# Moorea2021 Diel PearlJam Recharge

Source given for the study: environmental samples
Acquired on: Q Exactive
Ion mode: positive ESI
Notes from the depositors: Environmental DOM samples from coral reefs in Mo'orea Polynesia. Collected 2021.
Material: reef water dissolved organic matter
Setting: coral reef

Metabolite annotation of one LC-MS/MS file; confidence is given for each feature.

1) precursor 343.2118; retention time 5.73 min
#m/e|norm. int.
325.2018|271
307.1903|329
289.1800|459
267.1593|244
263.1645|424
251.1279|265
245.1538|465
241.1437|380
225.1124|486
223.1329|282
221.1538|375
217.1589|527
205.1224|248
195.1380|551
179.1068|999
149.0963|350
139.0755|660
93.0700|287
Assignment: Composition C18H31O6+; not identified further.
Peaks: m/z 325.2018 C18H29O5+ (loss of H2O); m/z 307.1903 C18H27O4+ (loss of 2 H2O); m/z 289.1800 C18H25O3+ (loss of 3 H2O); m/z 267.1593 C15H23O4+ (loss of C3H8O2); m/z 263.1645 C16H23O3+ (loss of C2H8O3); m/z 245.1538 C16H21O2+ (loss of C2H10O4); m/z 241.1437 C13H21O4+ (loss of C5H10O2); m/z 225.1124 C12H17O4+ (loss of C6H14O2); m/z 223.1329 C13H19O3+ (loss of C5H12O3); m/z 221.1538 C14H21O2+ (loss of C4H10O4); m/z 217.1589 C15H21O+ (loss of C3H10O5); m/z 195.1380 C12H19O2+ (loss of C6H12O4); m/z 179.1068 C11H15O2+ (loss of C7H16O4); m/z 149.0963 C10H13O+ (loss of C8H18O5); m/z 139.0755 C8H11O2+; m/z 93.0700 C7H9+

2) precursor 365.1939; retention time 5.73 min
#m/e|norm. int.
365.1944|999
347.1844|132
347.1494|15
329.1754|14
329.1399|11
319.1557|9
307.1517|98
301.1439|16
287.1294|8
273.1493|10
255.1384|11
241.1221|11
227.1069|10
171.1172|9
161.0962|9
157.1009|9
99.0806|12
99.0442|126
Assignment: Likely formula C18H30O6 ([M+Na]+, ion C18H30NaO6+).
Peaks: m/z 365.1944 precursor; m/z 347.1844 C18H28NaO5+ (loss of H2O); m/z 307.1517 C15H24NaO5+ (loss of C3H6O); m/z 273.1493 C17H21O3+ (loss of CH9NaO3); m/z 255.1384 C17H19O2+ (loss of CH11NaO4); m/z 241.1221 C16H17O2+ (loss of C2H13NaO4); m/z 227.1069 C15H15O2+ (loss of C3H15NaO4); m/z 171.1172 C13H15+ (loss of C5H15NaO6); m/z 161.0962 C11H13O+; m/z 157.1009 C12H13+; m/z 99.0806 C6H11O+; m/z 99.0442 C5H7O2+

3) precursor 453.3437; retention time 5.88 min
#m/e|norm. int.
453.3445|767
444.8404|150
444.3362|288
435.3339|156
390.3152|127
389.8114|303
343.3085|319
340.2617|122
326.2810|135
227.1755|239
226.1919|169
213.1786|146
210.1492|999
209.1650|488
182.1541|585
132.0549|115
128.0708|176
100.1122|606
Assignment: Composition C24H45N4O4+; not identified further. Likely class: Lactams.
Peaks: m/z 453.3445 precursor; m/z 435.3339 C24H43N4O3+ (loss of H2O); m/z 326.2810 C18H36N3O2+ (loss of C6H9NO2); m/z 227.1755 C12H23N2O2+; m/z 226.1919 C12H24N3O+; m/z 210.1492 C12H20NO2+; m/z 209.1650 C12H21N2O+; m/z 182.1541 C11H20NO+; m/z 132.0549 C7H6N3+; m/z 128.0708 C6H10NO2+; m/z 100.1122 C6H14N+

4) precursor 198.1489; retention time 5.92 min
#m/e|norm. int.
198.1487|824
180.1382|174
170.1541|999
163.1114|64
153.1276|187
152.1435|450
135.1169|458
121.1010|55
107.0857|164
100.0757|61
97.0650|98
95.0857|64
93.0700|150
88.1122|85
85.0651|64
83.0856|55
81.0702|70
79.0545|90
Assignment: Composition C11H20NO2+; not identified further.
Peaks: m/z 198.1487 precursor; m/z 180.1382 C11H18NO+ (loss of H2O); m/z 170.1541 C10H20NO+ (loss of CO); m/z 163.1114 C11H15O+ (loss of H2O + NH3); m/z 153.1276 C10H17O+ (loss of CH3NO); m/z 152.1435 C10H18N+ (loss of CH2O2); m/z 135.1169 C10H15+ (loss of CH5NO2); m/z 121.1010 C9H13+ (loss of C2H7NO2); m/z 107.0857 C8H11+ (loss of C3H9NO2); m/z 100.0757 C5H10NO+ (loss of C6H10O); m/z 97.0650 C6H9O+ (loss of C5H11NO); m/z 95.0857 C7H11+ (loss of C4H9NO2); m/z 93.0700 C7H9+ (loss of C4H11NO2); m/z 88.1122 C5H14N+ (loss of C6H6O2); m/z 85.0651 C5H9O+ (loss of C6H11NO); m/z 83.0856 C6H11+ (loss of C5H9NO2); m/z 81.0702 C6H9+ (loss of C5H11NO2); m/z 79.0545 C6H7+ (loss of C5H13NO2)

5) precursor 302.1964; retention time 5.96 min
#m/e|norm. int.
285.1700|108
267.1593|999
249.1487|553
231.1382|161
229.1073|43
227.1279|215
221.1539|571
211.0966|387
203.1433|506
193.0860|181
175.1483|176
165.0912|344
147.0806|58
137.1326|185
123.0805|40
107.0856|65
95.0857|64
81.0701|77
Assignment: Likely formula C15H24O5 ([M+NH4]+, ion C15H28NO5+).
Peaks: m/z 285.1700 C15H25O5+ (loss of NH3); m/z 267.1593 C15H23O4+ (loss of H2O + NH3); m/z 249.1487 C15H21O3+ (loss of 2 H2O + NH3); m/z 231.1382 C15H19O2+ (loss of H9NO3); m/z 229.1073 C11H17O5+ (loss of C4H11N); m/z 227.1279 C12H19O4+ (loss of C3H9NO); m/z 221.1539 C14H21O2+ (loss of CH7NO3); m/z 203.1433 C14H19O+ (loss of CH9NO4); m/z 175.1483 C13H19+ (loss of C2H9NO5); m/z 165.0912 C10H13O2+ (loss of C5H15NO3); m/z 147.0806 C10H11O+ (loss of C5H17NO4); m/z 137.1326 C10H17+ (loss of C5H11NO5); m/z 107.0856 C8H11+ (loss of C7H17NO5); m/z 95.0857 C7H11+; m/z 81.0701 C6H9+

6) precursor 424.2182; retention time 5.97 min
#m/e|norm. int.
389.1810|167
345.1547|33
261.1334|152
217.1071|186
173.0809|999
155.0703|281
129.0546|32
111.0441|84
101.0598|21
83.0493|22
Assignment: Likely formula C18H30O10 ([M+NH4]+, ion C18H34NO10+). Likely class: Carboxylic acids and derivatives.
Peaks: m/z 389.1810 C18H29O9+ (loss of H2O + NH3); m/z 261.1334 C12H21O6+ (loss of C6H13NO4); m/z 217.1071 C10H17O5+; m/z 173.0809 C8H13O4+; m/z 155.0703 C8H11O3+; m/z 111.0441 C6H7O2+
Ranked candidates for C18H30O10 [M+NH4]+: O=C(O)CCCCC(=O)OCCOCCOCCOC(=O)CCCCC(=O)O 30%; O=C(CCCCC(=O)OCCOC(=O)CCCCC(=O)OCCO)OCCO 5%; O=C(O)CCCCC(=O)OCCOCCOC(=O)CCCCC(=O)OCCO (in silico) 3%; not listed 62%

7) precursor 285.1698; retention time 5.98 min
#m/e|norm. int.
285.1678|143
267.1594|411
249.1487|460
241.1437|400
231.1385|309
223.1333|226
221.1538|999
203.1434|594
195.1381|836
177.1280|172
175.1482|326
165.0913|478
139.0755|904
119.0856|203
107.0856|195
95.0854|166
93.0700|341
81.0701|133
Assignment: Composition C15H25O5+; not identified further.
Peaks: m/z 285.1678 precursor; m/z 267.1594 C15H23O4+ (loss of H2O); m/z 249.1487 C15H21O3+ (loss of 2 H2O); m/z 241.1437 C13H21O4+ (loss of C2H4O); m/z 231.1385 C15H19O2+ (loss of 3 H2O); m/z 223.1333 C13H19O3+ (loss of C2H6O2); m/z 221.1538 C14H21O2+ (loss of CH2O2 + H2O); m/z 203.1434 C14H19O+ (loss of CH6O4); m/z 195.1381 C12H19O2+ (loss of C3H6O3); m/z 177.1280 C12H17O+ (loss of C3H8O4); m/z 175.1482 C13H19+ (loss of C2H6O5); m/z 165.0913 C10H13O2+ (loss of C5H12O3); m/z 139.0755 C8H11O2+ (loss of C7H14O3); m/z 119.0856 C9H11+ (loss of C6H14O5); m/z 107.0856 C8H11+ (loss of C7H14O5); m/z 95.0854 C7H11+ (loss of C8H14O5); m/z 93.0700 C7H9+ (loss of C8H16O5); m/z 81.0701 C6H9+

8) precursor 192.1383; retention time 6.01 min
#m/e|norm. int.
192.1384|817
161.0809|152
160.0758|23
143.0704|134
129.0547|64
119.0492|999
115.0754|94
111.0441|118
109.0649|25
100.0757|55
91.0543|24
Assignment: Composition C12H18NO+; not identified further. Likely class: Benzene and substituted derivatives.
Peaks: m/z 192.1384 precursor; m/z 119.0492 C8H7O+ (loss of C4H11N); m/z 100.0757 C5H10NO+ (loss of C7H8)

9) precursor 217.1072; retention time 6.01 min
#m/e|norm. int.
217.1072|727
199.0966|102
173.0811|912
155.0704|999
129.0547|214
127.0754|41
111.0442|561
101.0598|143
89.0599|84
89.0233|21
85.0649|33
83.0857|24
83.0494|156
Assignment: Composition C10H17O5+; not identified further.
Peaks: m/z 217.1072 precursor; m/z 199.0966 C10H15O4+ (loss of H2O); m/z 173.0811 C8H13O4+ (loss of C2H4O); m/z 155.0704 C8H11O3+ (loss of C2H6O2); m/z 129.0547 C6H9O3+ (loss of C4H8O2); m/z 127.0754 C7H11O2+ (loss of C3H6O3); m/z 111.0442 C6H7O2+ (loss of C4H10O3); m/z 101.0598 C5H9O2+ (loss of C5H8O3); m/z 89.0599 C4H9O2+ (loss of C6H8O3); m/z 83.0494 C5H7O+ (loss of C5H10O4)

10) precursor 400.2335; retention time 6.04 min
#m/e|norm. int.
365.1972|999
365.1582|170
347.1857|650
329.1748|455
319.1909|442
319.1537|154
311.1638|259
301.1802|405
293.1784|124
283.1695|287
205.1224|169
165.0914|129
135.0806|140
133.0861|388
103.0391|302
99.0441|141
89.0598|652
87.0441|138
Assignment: Likely formula C20H30O7 ([M+NH4]+, ion C20H34NO7+).
Peaks: m/z 365.1972 C20H29O6+ (loss of H2O + NH3); m/z 347.1857 C20H27O5+ (loss of 2 H2O + NH3); m/z 329.1748 C20H25O4+ (loss of H9NO3); m/z 319.1909 C19H27O4+ (loss of CH7NO3); m/z 319.1537 C18H23O5+ (loss of C2H11NO2); m/z 311.1638 C20H23O3+ (loss of H11NO4); m/z 301.1802 C19H25O3+ (loss of CH9NO4); m/z 283.1695 C19H23O2+ (loss of CH11NO5); m/z 205.1224 C13H17O2+ (loss of C7H17NO5); m/z 165.0914 C10H13O2+; m/z 135.0806 C9H11O+; m/z 133.0861 C6H13O3+; m/z 103.0391 C4H7O3+; m/z 99.0441 C5H7O2+; m/z 89.0598 C4H9O2+; m/z 87.0441 C4H7O2+

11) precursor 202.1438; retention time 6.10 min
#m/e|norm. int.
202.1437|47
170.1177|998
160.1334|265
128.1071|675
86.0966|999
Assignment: Likely formula C10H19NO3 ([M+H]+, ion C10H20NO3+). Likely class: Carboxylic acids and derivatives.
Peaks: m/z 202.1437 precursor; m/z 170.1177 C9H16NO2+ (loss of CH4O); m/z 160.1334 C8H18NO2+ (loss of C2H2O); m/z 128.1071 C7H14NO+ (loss of C3H6O2); m/z 86.0966 C5H12N+ (loss of C5H8O3)

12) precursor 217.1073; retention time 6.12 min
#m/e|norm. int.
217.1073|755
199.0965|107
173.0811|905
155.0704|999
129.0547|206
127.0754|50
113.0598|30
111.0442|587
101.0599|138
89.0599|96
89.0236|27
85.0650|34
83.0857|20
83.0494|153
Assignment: Composition C10H17O5+; not identified further.
Peaks: m/z 217.1073 precursor; m/z 199.0965 C10H15O4+ (loss of H2O); m/z 173.0811 C8H13O4+ (loss of C2H4O); m/z 155.0704 C8H11O3+ (loss of C2H6O2); m/z 129.0547 C6H9O3+ (loss of C4H8O2); m/z 127.0754 C7H11O2+ (loss of C3H6O3); m/z 111.0442 C6H7O2+ (loss of C4H10O3); m/z 101.0599 C5H9O2+ (loss of C5H8O3); m/z 89.0599 C4H9O2+ (loss of C6H8O3); m/z 83.0494 C5H7O+ (loss of C5H10O4)

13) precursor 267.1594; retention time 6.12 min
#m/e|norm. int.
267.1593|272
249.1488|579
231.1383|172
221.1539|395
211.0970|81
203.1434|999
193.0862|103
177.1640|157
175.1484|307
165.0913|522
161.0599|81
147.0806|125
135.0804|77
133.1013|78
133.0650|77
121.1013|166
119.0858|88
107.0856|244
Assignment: Composition C15H23O4+; not identified further. Likely class: Prenol lipids.
Peaks: m/z 267.1593 precursor; m/z 249.1488 C15H21O3+ (loss of H2O); m/z 231.1383 C15H19O2+ (loss of 2 H2O); m/z 221.1539 C14H21O2+ (loss of CH2O2); m/z 211.0970 C11H15O4+ (loss of C4H8); m/z 203.1434 C14H19O+ (loss of CH2O2 + H2O); m/z 193.0862 C11H13O3+ (loss of C4H10O); m/z 177.1640 C13H21+ (loss of C2H2O4); m/z 175.1484 C13H19+ (loss of C2H4O4); m/z 165.0913 C10H13O2+ (loss of C5H10O2); m/z 147.0806 C10H11O+ (loss of C5H12O3); m/z 135.0804 C9H11O+ (loss of C6H12O3); m/z 133.1013 C10H13+ (loss of C5H10O4); m/z 133.0650 C9H9O+ (loss of C6H14O3); m/z 121.1013 C9H13+ (loss of C6H10O4); m/z 119.0858 C9H11+ (loss of C6H12O4); m/z 107.0856 C8H11+ (loss of C7H12O4)

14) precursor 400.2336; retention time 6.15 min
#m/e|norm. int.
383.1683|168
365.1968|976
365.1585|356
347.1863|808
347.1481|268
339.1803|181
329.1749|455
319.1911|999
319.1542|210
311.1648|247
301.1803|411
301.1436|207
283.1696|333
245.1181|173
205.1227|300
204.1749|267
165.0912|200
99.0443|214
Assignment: Composition C20H34NO7+; not identified further.
Peaks: m/z 365.1968 C20H29O6+ (loss of H2O + NH3); m/z 347.1863 C20H27O5+ (loss of 2 H2O + NH3); m/z 339.1803 C18H27O6+ (loss of C2H7NO); m/z 329.1749 C20H25O4+ (loss of H9NO3); m/z 319.1911 C19H27O4+ (loss of CH7NO3); m/z 319.1542 C18H23O5+ (loss of C2H11NO2); m/z 311.1648 C20H23O3+ (loss of H11NO4); m/z 301.1803 C19H25O3+ (loss of CH9NO4); m/z 301.1436 C18H21O4+ (loss of C2H13NO3); m/z 283.1696 C19H23O2+ (loss of CH11NO5); m/z 205.1227 C13H17O2+ (loss of C7H17NO5); m/z 204.1749 C14H22N+ (loss of C6H12O7); m/z 165.0912 C10H13O2+; m/z 99.0443 C5H7O2+

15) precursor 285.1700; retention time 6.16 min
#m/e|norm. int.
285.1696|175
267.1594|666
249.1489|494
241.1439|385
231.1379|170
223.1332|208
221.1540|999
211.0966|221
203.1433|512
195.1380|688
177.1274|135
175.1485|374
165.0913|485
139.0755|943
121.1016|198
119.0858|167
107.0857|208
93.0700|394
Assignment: Composition C15H25O5+; not identified further.
Peaks: m/z 285.1696 precursor; m/z 267.1594 C15H23O4+ (loss of H2O); m/z 249.1489 C15H21O3+ (loss of 2 H2O); m/z 241.1439 C13H21O4+ (loss of C2H4O); m/z 231.1379 C15H19O2+ (loss of 3 H2O); m/z 223.1332 C13H19O3+ (loss of C2H6O2); m/z 221.1540 C14H21O2+ (loss of CH2O2 + H2O); m/z 211.0966 C11H15O4+ (loss of C4H10O); m/z 203.1433 C14H19O+ (loss of CH6O4); m/z 195.1380 C12H19O2+ (loss of C3H6O3); m/z 177.1274 C12H17O+ (loss of C3H8O4); m/z 175.1485 C13H19+ (loss of C2H6O5); m/z 165.0913 C10H13O2+ (loss of C5H12O3); m/z 139.0755 C8H11O2+ (loss of C7H14O3); m/z 121.1016 C9H13+ (loss of C6H12O5); m/z 119.0858 C9H11+ (loss of C6H14O5); m/z 107.0857 C8H11+ (loss of C7H14O5); m/z 93.0700 C7H9+ (loss of C8H16O5)

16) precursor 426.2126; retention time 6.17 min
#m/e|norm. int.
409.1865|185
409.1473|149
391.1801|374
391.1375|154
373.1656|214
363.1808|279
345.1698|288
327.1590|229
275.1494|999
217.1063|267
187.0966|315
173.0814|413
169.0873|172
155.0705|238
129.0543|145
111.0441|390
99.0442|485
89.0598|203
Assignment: Likely formula C21H28O8 ([M+NH4]+, ion C21H32NO8+).
Peaks: m/z 409.1865 C21H29O8+ (loss of NH3); m/z 373.1656 C21H25O6+ (loss of 2 H2O + NH3); m/z 363.1808 C20H27O6+ (loss of CH5NO2); m/z 345.1698 C20H25O5+ (loss of CH7NO3); m/z 327.1590 C20H23O4+ (loss of CH9NO4); m/z 275.1494 C13H23O6+ (loss of C8H9NO2); m/z 217.1063 C10H17O5+; m/z 187.0966 C9H15O4+; m/z 173.0814 C8H13O4+; m/z 155.0705 C8H11O3+; m/z 129.0543 C6H9O3+; m/z 111.0441 C6H7O2+; m/z 99.0442 C5H7O2+; m/z 89.0598 C4H9O2+

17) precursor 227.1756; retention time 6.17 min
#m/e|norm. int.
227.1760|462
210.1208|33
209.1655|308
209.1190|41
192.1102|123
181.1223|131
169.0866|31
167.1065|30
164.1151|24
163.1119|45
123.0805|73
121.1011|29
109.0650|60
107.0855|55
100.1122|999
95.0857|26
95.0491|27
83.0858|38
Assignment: Composition C12H23N2O2+; not identified further.
Peaks: m/z 227.1760 precursor; m/z 209.1655 C12H21N2O+ (loss of H2O); m/z 181.1223 C11H17O2+ (loss of CH6N2); m/z 163.1119 C11H15O+ (loss of CH8N2O); m/z 123.0805 C8H11O+ (loss of C4H12N2O); m/z 109.0650 C7H9O+ (loss of C5H14N2O); m/z 107.0855 C8H11+ (loss of C4H12N2O2); m/z 100.1122 C6H14N+ (loss of C6H9NO2)

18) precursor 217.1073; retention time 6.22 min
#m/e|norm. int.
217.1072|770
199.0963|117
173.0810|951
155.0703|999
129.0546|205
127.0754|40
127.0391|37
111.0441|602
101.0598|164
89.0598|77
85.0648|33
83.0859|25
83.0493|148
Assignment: Composition C10H17O5+; not identified further.
Peaks: m/z 217.1072 precursor; m/z 199.0963 C10H15O4+ (loss of H2O); m/z 173.0810 C8H13O4+ (loss of C2H4O); m/z 155.0703 C8H11O3+ (loss of C2H6O2); m/z 129.0546 C6H9O3+ (loss of C4H8O2); m/z 127.0754 C7H11O2+ (loss of C3H6O3); m/z 111.0441 C6H7O2+ (loss of C4H10O3); m/z 101.0598 C5H9O2+ (loss of C5H8O3); m/z 89.0598 C4H9O2+ (loss of C6H8O3); m/z 83.0493 C5H7O+ (loss of C5H10O4)

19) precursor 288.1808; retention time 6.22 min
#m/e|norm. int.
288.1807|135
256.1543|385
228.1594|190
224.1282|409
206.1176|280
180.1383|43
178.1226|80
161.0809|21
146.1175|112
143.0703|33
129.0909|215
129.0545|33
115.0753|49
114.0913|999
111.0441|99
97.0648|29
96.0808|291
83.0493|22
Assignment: Likely formula C14H25NO5 ([M+H]+, ion C14H26NO5+). Likely class: Fatty Acyls.
Peaks: m/z 288.1807 precursor; m/z 256.1543 C13H22NO4+ (loss of CH4O); m/z 228.1594 C12H22NO3+ (loss of C2H4O2); m/z 224.1282 C12H18NO3+ (loss of C2H8O2); m/z 206.1176 C12H16NO2+ (loss of C2H10O3); m/z 180.1383 C11H18NO+ (loss of C3H8O4); m/z 178.1226 C11H16NO+ (loss of C3H10O4); m/z 146.1175 C7H16NO2+ (loss of C7H10O3); m/z 129.0909 C7H13O2+ (loss of C7H13NO3); m/z 115.0753 C6H11O2+ (loss of C8H15NO3); m/z 114.0913 C6H12NO+ (loss of C8H14O4); m/z 111.0441 C6H7O2+ (loss of C8H19NO3); m/z 96.0808 C6H10N+ (loss of C8H16O5)
Ranked candidates for C14H25NO5 [M+H]+: COC(=O)CCCCCNC(=O)CCCCCC(=O)O (in silico) 10%; COC(=O)CCCCCNC(=O)CCCCC(=O)OC (in silico) 5%; not listed 85%

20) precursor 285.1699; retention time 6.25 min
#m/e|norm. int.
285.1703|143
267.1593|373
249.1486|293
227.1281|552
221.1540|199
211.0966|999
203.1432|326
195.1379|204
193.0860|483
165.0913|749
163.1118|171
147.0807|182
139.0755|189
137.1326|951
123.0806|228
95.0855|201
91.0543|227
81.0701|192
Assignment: Composition C15H25O5+; not identified further.
Peaks: m/z 285.1703 precursor; m/z 267.1593 C15H23O4+ (loss of H2O); m/z 249.1486 C15H21O3+ (loss of 2 H2O); m/z 227.1281 C12H19O4+ (loss of C3H6O); m/z 221.1540 C14H21O2+ (loss of CH2O2 + H2O); m/z 211.0966 C11H15O4+ (loss of C4H10O); m/z 203.1432 C14H19O+ (loss of CH6O4); m/z 195.1379 C12H19O2+ (loss of C3H6O3); m/z 165.0913 C10H13O2+ (loss of C5H12O3); m/z 163.1118 C11H15O+ (loss of C4H10O4); m/z 147.0807 C10H11O+ (loss of C5H14O4); m/z 139.0755 C8H11O2+ (loss of C7H14O3); m/z 137.1326 C10H17+ (loss of C5H8O5); m/z 123.0806 C8H11O+ (loss of C7H14O4); m/z 95.0855 C7H11+ (loss of C8H14O5); m/z 91.0543 C7H7+ (loss of C8H18O5); m/z 81.0701 C6H9+
